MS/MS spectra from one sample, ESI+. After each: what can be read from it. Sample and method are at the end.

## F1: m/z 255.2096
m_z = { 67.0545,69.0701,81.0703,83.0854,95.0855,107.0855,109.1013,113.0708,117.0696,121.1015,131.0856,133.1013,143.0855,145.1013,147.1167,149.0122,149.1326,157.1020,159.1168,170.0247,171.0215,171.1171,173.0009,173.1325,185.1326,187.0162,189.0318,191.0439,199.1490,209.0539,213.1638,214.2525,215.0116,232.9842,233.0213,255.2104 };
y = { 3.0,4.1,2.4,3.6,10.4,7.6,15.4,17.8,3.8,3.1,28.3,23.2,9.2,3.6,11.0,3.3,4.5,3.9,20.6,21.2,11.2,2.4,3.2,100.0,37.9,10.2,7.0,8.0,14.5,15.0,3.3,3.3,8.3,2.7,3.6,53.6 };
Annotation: The ion is C19H27+. Confidence 1.00. RT = 367 s.
Candidates, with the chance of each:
18-Norabieta-8,11,13-trien-4-ol, CC(C)c1ccc2c(c1)CCC1C(C)(O)CCCC21C as [M+H-H2O]+, p=32%
C=C1CCCC2(C)c3ccc(C(C)C)cc3CCC12 as [M+H]+, p=17%
CC1=CCC2(C)c3ccc(C(C)C)cc3CCC2C1 as [M+H]+, p=4%
other, p=47%
Assigned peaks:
69.0701 C5H9+ (loss of C14H18)
95.0855 C7H11+ (loss of C12H16)
107.0855 C8H11+ (loss of C11H16)
109.1013 C8H13+ (loss of C11H14)
131.0856 C10H11+ (loss of C9H16)
133.1013 C10H13+ (loss of C9H14)
143.0855 C11H11+ (loss of C8H16)
147.1167 C11H15+ (loss of C8H12)
149.1326 C11H17+ (loss of C8H10)
159.1168 C12H15+ (loss of C7H12)
173.1325 C13H17+ (loss of C6H10)
185.1326 C14H17+ (loss of C5H10)
199.1490 C15H19+ (loss of C4H8)
255.2104 C19H27+ precursor

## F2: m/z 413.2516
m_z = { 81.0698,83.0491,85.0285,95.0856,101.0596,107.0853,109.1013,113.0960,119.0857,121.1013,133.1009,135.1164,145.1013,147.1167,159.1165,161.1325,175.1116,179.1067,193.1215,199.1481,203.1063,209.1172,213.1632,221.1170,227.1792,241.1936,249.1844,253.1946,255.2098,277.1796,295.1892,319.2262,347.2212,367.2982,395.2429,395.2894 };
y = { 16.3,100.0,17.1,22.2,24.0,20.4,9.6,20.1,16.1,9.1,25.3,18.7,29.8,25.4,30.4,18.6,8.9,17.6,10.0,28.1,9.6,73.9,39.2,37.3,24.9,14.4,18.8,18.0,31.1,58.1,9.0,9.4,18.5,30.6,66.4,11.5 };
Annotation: The ion is C22H37O7+. Confidence 0.96. RT = 361 s.
Assigned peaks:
81.0698 C6H9+
83.0491 C5H7O+
85.0285 C4H5O2+
95.0856 C7H11+
101.0596 C5H9O2+
107.0853 C8H11+
109.1013 C8H13+
113.0960 C7H13O+
119.0857 C9H11+
121.1013 C9H13+
133.1009 C10H13+
135.1164 C10H15+
145.1013 C11H13+
147.1167 C11H15+
159.1165 C12H15+
161.1325 C12H17+
175.1116 C12H15O+
179.1067 C11H15O2+
193.1215 C12H17O2+
199.1481 C15H19+
203.1063 C13H15O2+
209.1172 C12H17O3+
213.1632 C16H21+
221.1170 C13H17O3+ (loss of C9H20O4)
227.1792 C17H23+ (loss of C5H14O7)
249.1844 C16H25O2+ (loss of C6H12O5)
253.1946 C19H25+ (loss of C3H12O7)
255.2098 C19H27+ (loss of C3H10O7)
277.1796 C17H25O3+ (loss of C5H12O4)
295.1892 C17H27O4+ (loss of C5H10O3)
319.2262 C20H31O3+ (loss of C2H6O4)
347.2212 C21H31O4+ (loss of CH6O3)
395.2429 C22H35O6+ (loss of H2O)

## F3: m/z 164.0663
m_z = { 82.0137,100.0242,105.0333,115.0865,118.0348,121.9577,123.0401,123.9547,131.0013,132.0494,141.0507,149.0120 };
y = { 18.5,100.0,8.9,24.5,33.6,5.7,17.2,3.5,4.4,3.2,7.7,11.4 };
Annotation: No annotation. RT = 350 s

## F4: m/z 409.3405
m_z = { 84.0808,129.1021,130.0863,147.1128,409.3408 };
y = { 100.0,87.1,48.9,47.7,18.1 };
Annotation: FA 18:2 amide of lysine, C24H44N2O3, [M+H]+ (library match). The chain is known only by its carbons and double bonds. RT = 362 s.
Assigned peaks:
84.0808 C5H10N+
129.1021 C6H13N2O+
130.0863 C6H12NO2+
147.1128 C6H15N2O2+
409.3408 C24H45N2O3+ precursor

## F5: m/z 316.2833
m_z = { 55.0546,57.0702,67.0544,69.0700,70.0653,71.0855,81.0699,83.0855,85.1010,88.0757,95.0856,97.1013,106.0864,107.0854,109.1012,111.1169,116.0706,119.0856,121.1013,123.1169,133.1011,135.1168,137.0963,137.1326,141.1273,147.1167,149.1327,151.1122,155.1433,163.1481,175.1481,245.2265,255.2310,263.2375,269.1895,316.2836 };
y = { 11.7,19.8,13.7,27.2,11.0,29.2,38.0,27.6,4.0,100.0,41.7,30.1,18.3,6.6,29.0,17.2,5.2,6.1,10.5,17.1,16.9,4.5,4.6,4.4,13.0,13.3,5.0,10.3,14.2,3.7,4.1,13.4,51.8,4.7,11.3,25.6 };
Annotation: The ion is C18H38NO3+. Likely class: Fatty Acyls. Confidence 1.00. RT = 366 s.
Assigned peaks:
55.0546 C4H7+
57.0702 C4H9+
67.0544 C5H7+
69.0700 C5H9+
71.0855 C5H11+
81.0699 C6H9+
83.0855 C6H11+
95.0856 C7H11+
97.1013 C7H13+
107.0854 C8H11+
109.1012 C8H13+
111.1169 C8H15+
119.0856 C9H11+ (loss of C9H27NO3)
121.1013 C9H13+ (loss of C9H25NO3)
123.1169 C9H15+ (loss of C9H23NO3)
133.1011 C10H13+ (loss of C8H25NO3)
135.1168 C10H15+ (loss of C8H23NO3)
137.0963 C9H13O+ (loss of C9H25NO2)
137.1326 C10H17+ (loss of C8H21NO3)
141.1273 C9H17O+ (loss of C9H21NO2)
147.1167 C11H15+ (loss of C7H23NO3)
149.1327 C11H17+ (loss of C7H21NO3)
151.1122 C10H15O+ (loss of C8H23NO2)
155.1433 C10H19O+ (loss of C8H19NO2)
245.2265 C18H29+ (loss of H9NO3)
255.2310 C16H31O2+ (loss of C2H7NO)
263.2375 C18H31O+ (loss of 2 H2O + NH3)
316.2836 C18H38NO3+ precursor

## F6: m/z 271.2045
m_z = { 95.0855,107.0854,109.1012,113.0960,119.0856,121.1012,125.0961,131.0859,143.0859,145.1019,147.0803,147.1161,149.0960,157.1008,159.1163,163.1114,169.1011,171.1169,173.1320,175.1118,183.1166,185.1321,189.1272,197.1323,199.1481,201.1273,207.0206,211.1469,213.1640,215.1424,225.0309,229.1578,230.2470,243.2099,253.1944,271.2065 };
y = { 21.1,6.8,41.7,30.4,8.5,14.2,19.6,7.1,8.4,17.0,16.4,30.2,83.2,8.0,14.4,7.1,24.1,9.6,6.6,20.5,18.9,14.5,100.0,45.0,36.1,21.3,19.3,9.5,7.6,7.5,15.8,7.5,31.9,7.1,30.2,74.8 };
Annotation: The ion is C19H27O+. Confidence 1.00. RT = 360 s.
Assigned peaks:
95.0855 C7H11+ (loss of C12H16O)
107.0854 C8H11+ (loss of C11H16O)
109.1012 C8H13+ (loss of C11H14O)
113.0960 C7H13O+ (loss of C12H14)
119.0856 C9H11+ (loss of C10H16O)
121.1012 C9H13+ (loss of C10H14O)
125.0961 C8H13O+ (loss of C11H14)
131.0859 C10H11+ (loss of C9H16O)
143.0859 C11H11+ (loss of C8H16O)
145.1019 C11H13+ (loss of C8H14O)
147.0803 C10H11O+ (loss of C9H16)
147.1161 C11H15+ (loss of C8H12O)
149.0960 C10H13O+ (loss of C9H14)
157.1008 C12H13+ (loss of C7H14O)
159.1163 C12H15+ (loss of C7H12O)
163.1114 C11H15O+ (loss of C8H12)
169.1011 C13H13+ (loss of C6H14O)
171.1169 C13H15+ (loss of C6H12O)
173.1320 C13H17+ (loss of C6H10O)
175.1118 C12H15O+ (loss of C7H12)
183.1166 C14H15+ (loss of C5H12O)
185.1321 C14H17+ (loss of C5H10O)
189.1272 C13H17O+ (loss of C6H10)
197.1323 C15H17+ (loss of C4H10O)
199.1481 C15H19+ (loss of C4H8O)
201.1273 C14H17O+ (loss of C5H10)
213.1640 C16H21+ (loss of C3H6O)
215.1424 C15H19O+ (loss of C4H8)
229.1578 C16H21O+ (loss of C3H6)
243.2099 C18H27+ (loss of CO)
253.1944 C19H25+ (loss of H2O)
271.2065 C19H27O+ precursor

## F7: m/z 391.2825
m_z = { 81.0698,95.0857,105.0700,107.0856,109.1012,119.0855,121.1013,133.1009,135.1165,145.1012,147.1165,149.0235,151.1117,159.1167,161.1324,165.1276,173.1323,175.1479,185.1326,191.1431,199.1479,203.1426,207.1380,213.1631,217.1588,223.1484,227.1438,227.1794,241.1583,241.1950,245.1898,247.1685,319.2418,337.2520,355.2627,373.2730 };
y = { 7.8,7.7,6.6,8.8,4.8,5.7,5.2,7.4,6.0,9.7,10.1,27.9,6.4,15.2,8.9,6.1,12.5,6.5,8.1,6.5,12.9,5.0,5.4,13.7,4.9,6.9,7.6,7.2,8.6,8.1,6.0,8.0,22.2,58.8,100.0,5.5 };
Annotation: Likely formula C24H38O4 ([M+H]+, ion C24H39O4+). Confidence 0.76. RT = 364 s.
Candidates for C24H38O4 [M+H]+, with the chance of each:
CC(CCC(=O)O)C1CCC2C3CC(=O)C4CC(O)CCC4(C)C3CCC12C, p=9%
3beta,7beta-Dihydroxychol-5-en-24-oic Acid, CC(CCC(=O)O)C1CCC2C3C(O)C=C4CC(O)CCC4(C)C3CCC12C, p=5%
other, p=86%
Assigned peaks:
81.0698 C6H9+
95.0857 C7H11+
105.0700 C8H9+
107.0856 C8H11+
109.1012 C8H13+
119.0855 C9H11+
121.1013 C9H13+
133.1009 C10H13+
135.1165 C10H15+
145.1012 C11H13+
147.1165 C11H15+
149.0235 C8H5O3+
151.1117 C10H15O+
159.1167 C12H15+
161.1324 C12H17+
165.1276 C11H17O+
173.1323 C13H17+
175.1479 C13H19+
185.1326 C14H17+
191.1431 C13H19O+
199.1479 C15H19+ (loss of C9H20O4)
203.1426 C14H19O+ (loss of C10H20O3)
207.1380 C13H19O2+ (loss of C11H20O2)
213.1631 C16H21+ (loss of C8H18O4)
217.1588 C15H21O+ (loss of C9H18O3)
227.1794 C17H23+ (loss of C7H16O4)
241.1950 C18H25+ (loss of C6H14O4)
245.1898 C17H25O+ (loss of C7H14O3)
247.1685 C16H23O2+ (loss of C8H16O2)
319.2418 C24H31+ (loss of H8O4)
337.2520 C24H33O+ (loss of 3 H2O)
355.2627 C24H35O2+ (loss of 2 H2O)
373.2730 C24H37O3+ (loss of H2O)

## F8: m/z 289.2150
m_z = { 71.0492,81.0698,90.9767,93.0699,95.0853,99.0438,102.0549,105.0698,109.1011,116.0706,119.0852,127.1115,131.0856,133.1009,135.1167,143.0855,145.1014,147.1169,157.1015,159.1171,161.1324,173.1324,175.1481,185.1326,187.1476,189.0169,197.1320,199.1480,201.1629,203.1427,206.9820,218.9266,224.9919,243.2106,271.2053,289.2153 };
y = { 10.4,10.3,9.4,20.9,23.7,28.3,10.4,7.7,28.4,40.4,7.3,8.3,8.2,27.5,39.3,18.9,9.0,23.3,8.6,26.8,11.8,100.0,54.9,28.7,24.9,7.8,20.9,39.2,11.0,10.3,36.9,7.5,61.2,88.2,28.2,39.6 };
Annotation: The ion is C19H29O2+. Confidence 1.00. RT = 364 s.
Assigned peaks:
71.0492 C4H7O+
81.0698 C6H9+
93.0699 C7H9+ (loss of C12H20O2)
95.0853 C7H11+ (loss of C12H18O2)
99.0438 C5H7O2+ (loss of C14H22)
105.0698 C8H9+ (loss of C11H20O2)
109.1011 C8H13+ (loss of C11H16O2)
119.0852 C9H11+ (loss of C10H18O2)
127.1115 C8H15O+ (loss of C11H14O)
131.0856 C10H11+ (loss of C9H18O2)
133.1009 C10H13+ (loss of C9H16O2)
135.1167 C10H15+ (loss of C9H14O2)
143.0855 C11H11+ (loss of C8H18O2)
145.1014 C11H13+ (loss of C8H16O2)
147.1169 C11H15+ (loss of C8H14O2)
157.1015 C12H13+ (loss of C7H16O2)
159.1171 C12H15+ (loss of C7H14O2)
161.1324 C12H17+ (loss of C7H12O2)
173.1324 C13H17+ (loss of C6H12O2)
175.1481 C13H19+ (loss of C6H10O2)
185.1326 C14H17+ (loss of C5H12O2)
187.1476 C14H19+ (loss of C5H10O2)
199.1480 C15H19+ (loss of C4H10O2)
201.1629 C15H21+ (loss of C4H8O2)
203.1427 C14H19O+ (loss of C5H10O)
243.2106 C18H27+ (loss of CH2O2)
271.2053 C19H27O+ (loss of H2O)
289.2153 C19H29O2+ precursor

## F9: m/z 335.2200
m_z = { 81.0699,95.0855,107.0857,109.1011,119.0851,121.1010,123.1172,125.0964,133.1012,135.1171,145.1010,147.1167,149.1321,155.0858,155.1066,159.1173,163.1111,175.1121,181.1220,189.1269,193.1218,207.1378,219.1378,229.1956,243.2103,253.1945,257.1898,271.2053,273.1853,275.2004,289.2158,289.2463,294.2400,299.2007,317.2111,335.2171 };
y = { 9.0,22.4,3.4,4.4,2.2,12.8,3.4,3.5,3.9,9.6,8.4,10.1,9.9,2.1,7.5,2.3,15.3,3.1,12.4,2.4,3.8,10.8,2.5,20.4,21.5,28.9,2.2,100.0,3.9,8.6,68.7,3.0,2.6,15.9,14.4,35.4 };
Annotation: Likely formula C20H30O4 ([M+H]+, ion C20H31O4+). Confidence 0.86. RT = 355 s.
Candidates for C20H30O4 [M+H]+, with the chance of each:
C=CC1(C)CC(O)C2(CCC3C(C)(C(=O)O)CCCC3(C)C2=O)C1, p=10%
8alpha-8-Hydroxy-12-oxo-13-abieten-18-oic acid, CC(C)C1=CC2(O)CCC3C(C)(C(=O)O)CCCC3(C)C2CC1=O, p=5%
CC1C(=O)C23CCC4C(C)(C(=O)O)CCCC4(C)C2(O)CCC1C3, p=4%
other, p=81%
Assigned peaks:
81.0699 C6H9+
95.0855 C7H11+
109.1011 C8H13+
121.1010 C9H13+
135.1171 C10H15+
145.1010 C11H13+ (loss of C9H18O4)
147.1167 C11H15+ (loss of C9H16O4)
149.1321 C11H17+ (loss of C9H14O4)
155.1066 C9H15O2+ (loss of C11H16O2)
163.1111 C11H15O+ (loss of C9H16O3)
181.1220 C11H17O2+ (loss of C9H14O2)
207.1378 C13H19O2+ (loss of C7H12O2)
229.1956 C17H25+ (loss of C3H6O4)
243.2103 C18H27+ (loss of C2H4O4)
253.1945 C19H25+ (loss of CH6O4)
271.2053 C19H27O+ (loss of CH2O2 + H2O)
275.2004 C18H27O2+ (loss of C2H4O2)
289.2158 C19H29O2+ (loss of CH2O2)
299.2007 C20H27O2+ (loss of 2 H2O)
317.2111 C20H29O3+ (loss of H2O)

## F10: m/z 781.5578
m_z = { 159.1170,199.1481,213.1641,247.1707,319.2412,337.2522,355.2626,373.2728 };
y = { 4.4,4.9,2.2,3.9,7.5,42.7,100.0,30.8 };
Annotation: The ion is C48H77O8+. Confidence 1.00. RT = 365 s.
Assigned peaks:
159.1170 C12H15+
199.1481 C15H19+
319.2412 C24H31+
337.2522 C24H33O+
355.2626 C24H35O2+
373.2728 C24H37O3+

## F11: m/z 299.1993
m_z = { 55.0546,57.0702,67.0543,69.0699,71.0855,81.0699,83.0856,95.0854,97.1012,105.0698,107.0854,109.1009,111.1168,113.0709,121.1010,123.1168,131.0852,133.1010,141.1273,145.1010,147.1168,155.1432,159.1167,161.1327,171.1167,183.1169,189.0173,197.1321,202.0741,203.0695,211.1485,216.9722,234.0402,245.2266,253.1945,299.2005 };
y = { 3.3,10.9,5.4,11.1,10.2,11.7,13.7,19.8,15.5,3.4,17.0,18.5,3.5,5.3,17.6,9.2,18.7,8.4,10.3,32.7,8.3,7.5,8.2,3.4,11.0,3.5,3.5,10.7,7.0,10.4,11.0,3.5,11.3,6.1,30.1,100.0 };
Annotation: The ion is C20H27O2+. Confidence 1.00. RT = 364 s.
Assigned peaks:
55.0546 C4H7+
57.0702 C4H9+
67.0543 C5H7+
69.0699 C5H9+
71.0855 C5H11+
81.0699 C6H9+
83.0856 C6H11+
95.0854 C7H11+
97.1012 C7H13+
105.0698 C8H9+ (loss of C12H18O2)
107.0854 C8H11+ (loss of C12H16O2)
109.1009 C8H13+ (loss of C12H14O2)
111.1168 C8H15+ (loss of C12H12O2)
121.1010 C9H13+ (loss of C11H14O2)
123.1168 C9H15+ (loss of C11H12O2)
131.0852 C10H11+ (loss of C10H16O2)
133.1010 C10H13+ (loss of C10H14O2)
141.1273 C9H17O+ (loss of C11H10O)
145.1010 C11H13+ (loss of C9H14O2)
147.1168 C11H15+ (loss of C9H12O2)
155.1432 C10H19O+ (loss of C10H8O)
159.1167 C12H15+ (loss of C8H12O2)
161.1327 C12H17+ (loss of C8H10O2)
171.1167 C13H15+ (loss of C7H12O2)
183.1169 C14H15+ (loss of C6H12O2)
197.1321 C15H17+ (loss of C5H10O2)
211.1485 C16H19+ (loss of C4H8O2)
253.1945 C19H25+ (loss of CH2O2)
299.2005 C20H27O2+ precursor

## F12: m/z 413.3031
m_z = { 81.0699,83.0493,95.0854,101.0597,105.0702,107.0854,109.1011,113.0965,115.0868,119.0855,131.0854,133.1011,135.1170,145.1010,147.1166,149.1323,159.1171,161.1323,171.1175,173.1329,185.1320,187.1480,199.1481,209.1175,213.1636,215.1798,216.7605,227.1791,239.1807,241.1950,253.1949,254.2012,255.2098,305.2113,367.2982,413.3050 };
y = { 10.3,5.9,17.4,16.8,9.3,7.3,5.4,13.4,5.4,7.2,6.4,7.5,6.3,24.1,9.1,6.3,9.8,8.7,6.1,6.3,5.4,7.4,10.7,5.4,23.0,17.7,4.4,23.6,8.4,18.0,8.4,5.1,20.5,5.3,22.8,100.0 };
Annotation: The ion is C27H41O3+. Confidence 1.00. RT = 362 s.
Assigned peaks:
81.0699 C6H9+
83.0493 C5H7O+
95.0854 C7H11+
101.0597 C5H9O2+
105.0702 C8H9+
107.0854 C8H11+
109.1011 C8H13+
113.0965 C7H13O+
119.0855 C9H11+
131.0854 C10H11+
133.1011 C10H13+
135.1170 C10H15+
145.1010 C11H13+
147.1166 C11H15+
149.1323 C11H17+
159.1171 C12H15+
161.1323 C12H17+
171.1175 C13H15+
173.1329 C13H17+
185.1320 C14H17+
187.1480 C14H19+
199.1481 C15H19+
209.1175 C12H17O3+
213.1636 C16H21+
215.1798 C16H23+ (loss of C11H18O3)
227.1791 C17H23+ (loss of C10H18O3)
241.1950 C18H25+ (loss of C9H16O3)
253.1949 C19H25+ (loss of C8H16O3)
255.2098 C19H27+ (loss of C8H14O3)
305.2113 C19H29O3+ (loss of C8H12)
367.2982 C26H39O+ (loss of CH2O2)
413.3050 C27H41O3+ precursor

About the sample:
Source: Nasua nasua
Mass spectrometer: Q Exactive
Extract: 50% methanol
Method: LC-MS/MS, Q Exactive, DDA
Material: feces
Study: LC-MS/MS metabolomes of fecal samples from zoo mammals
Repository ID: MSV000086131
